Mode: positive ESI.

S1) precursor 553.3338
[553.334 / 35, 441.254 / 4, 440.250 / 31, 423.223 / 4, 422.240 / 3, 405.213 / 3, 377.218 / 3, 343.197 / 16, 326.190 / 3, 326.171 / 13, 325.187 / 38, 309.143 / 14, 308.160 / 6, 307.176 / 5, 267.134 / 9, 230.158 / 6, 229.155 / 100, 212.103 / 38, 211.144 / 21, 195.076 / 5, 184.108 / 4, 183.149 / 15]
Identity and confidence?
Likely formula C26H44N6O7 ([M+H]+, ion C26H45N6O7+). Retention time: 2.7 min.
Peaks: 183.149 C10H19N2O+; 184.108 C8H14N3O2+; 195.076 C9H11N2O3+; 211.144 C11H19N2O2+; 212.103 C9H14N3O3+; 229.155 C11H21N2O3+; 267.134 C13H19N2O4+; 308.160 C15H22N3O4+; 309.143 C15H21N2O5+; 325.187 C15H25N4O4+; 326.171 C15H24N3O5+; 343.197 C15H27N4O5+; 423.223 C20H31N4O6+; 440.250 C20H34N5O6+; 553.334 precursor

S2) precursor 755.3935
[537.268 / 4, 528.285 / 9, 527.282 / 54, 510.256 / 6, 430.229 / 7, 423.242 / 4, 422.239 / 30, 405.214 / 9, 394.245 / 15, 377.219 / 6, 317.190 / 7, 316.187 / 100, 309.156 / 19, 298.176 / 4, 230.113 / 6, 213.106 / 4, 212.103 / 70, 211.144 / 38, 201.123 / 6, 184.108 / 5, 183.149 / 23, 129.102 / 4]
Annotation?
Likely formula C33H54N8O12 ([M+H]+, ion C33H55N8O12+). Retention time: 2.8 min.
Peaks: 129.102 C6H13N2O+; 183.149 C10H19N2O+; 184.108 C8H14N3O2+; 201.123 C9H17N2O3+; 211.144 C11H19N2O2+; 212.103 C9H14N3O3+; 230.113 C9H16N3O4+

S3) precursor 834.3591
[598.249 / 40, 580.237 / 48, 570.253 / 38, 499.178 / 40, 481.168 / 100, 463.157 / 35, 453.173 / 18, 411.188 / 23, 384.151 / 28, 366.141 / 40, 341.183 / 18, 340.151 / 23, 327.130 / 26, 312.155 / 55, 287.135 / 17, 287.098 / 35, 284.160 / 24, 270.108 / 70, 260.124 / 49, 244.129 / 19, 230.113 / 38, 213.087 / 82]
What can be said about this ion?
Unknown. Retention time: 2.8 min.

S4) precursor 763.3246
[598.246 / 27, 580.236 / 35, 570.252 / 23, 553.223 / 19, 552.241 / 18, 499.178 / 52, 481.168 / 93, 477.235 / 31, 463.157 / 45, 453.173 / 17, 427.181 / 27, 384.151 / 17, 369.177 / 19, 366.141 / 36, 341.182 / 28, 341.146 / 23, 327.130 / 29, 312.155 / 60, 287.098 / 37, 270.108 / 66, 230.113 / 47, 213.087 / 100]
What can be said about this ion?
Not annotated. Retention time: 2.8 min.

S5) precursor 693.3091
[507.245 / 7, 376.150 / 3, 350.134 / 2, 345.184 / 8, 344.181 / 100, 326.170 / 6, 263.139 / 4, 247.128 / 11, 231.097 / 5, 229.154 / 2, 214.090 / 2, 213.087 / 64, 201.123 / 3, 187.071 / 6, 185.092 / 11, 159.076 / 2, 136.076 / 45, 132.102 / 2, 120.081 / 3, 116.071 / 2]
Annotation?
Not annotated. Retention time: 2.8 min.

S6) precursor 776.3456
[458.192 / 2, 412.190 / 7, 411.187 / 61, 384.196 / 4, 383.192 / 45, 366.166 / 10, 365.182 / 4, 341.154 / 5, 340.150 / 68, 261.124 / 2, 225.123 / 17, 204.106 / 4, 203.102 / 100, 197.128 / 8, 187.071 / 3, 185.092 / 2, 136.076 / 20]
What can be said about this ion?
Likely formula C35H49N7O13 ([M+H]+, ion C35H50N7O13+). Retention time: 2.8 min.
Peaks: 136.076 C8H10NO+; 197.128 C10H17N2O2+; 203.102 C8H15N2O4+; 225.123 C11H17N2O3+
Chance of each structure for C35H49N7O13 [M+H]+: CC(C)CC(NC(=O)C1CCC(=O)N1)C(=O)NC(CC(=O)O)C(=O)NC(C)C(=O)NC(Cc1ccc(O)cc1)C(=O)N1CCCC1C(=O)NC(CO)C(=O)O (in silico), p=0.10; other, p=0.90

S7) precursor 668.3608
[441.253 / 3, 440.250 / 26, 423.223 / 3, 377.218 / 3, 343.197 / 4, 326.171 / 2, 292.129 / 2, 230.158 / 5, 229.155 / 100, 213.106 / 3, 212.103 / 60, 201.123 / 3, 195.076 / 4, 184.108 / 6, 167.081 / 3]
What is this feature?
Likely formula C30H49N7O10 ([M+H]+, ion C30H50N7O10+). Retention time: 2.9 min.
Peaks: 184.108 C8H14N3O2+; 195.076 C9H11N2O3+; 212.103 C9H14N3O3+; 229.155 C11H21N2O3+

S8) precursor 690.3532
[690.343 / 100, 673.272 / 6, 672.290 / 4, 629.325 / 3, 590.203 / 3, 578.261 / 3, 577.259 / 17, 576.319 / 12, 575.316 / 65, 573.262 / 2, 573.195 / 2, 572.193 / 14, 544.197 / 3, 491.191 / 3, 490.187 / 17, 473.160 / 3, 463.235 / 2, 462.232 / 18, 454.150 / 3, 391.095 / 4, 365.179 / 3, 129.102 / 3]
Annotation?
Unassigned. Retention time: 3.0 min.

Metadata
Species: Streptomyces sp.
MS platform: Q Exactive
Preparation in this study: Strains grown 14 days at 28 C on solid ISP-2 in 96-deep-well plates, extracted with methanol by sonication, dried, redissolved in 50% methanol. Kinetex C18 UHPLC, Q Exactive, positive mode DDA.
Time: 14 days
Method: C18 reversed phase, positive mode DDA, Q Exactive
Medium: ISP-2 agar
Material: culture extract
Extract: methanol
Title: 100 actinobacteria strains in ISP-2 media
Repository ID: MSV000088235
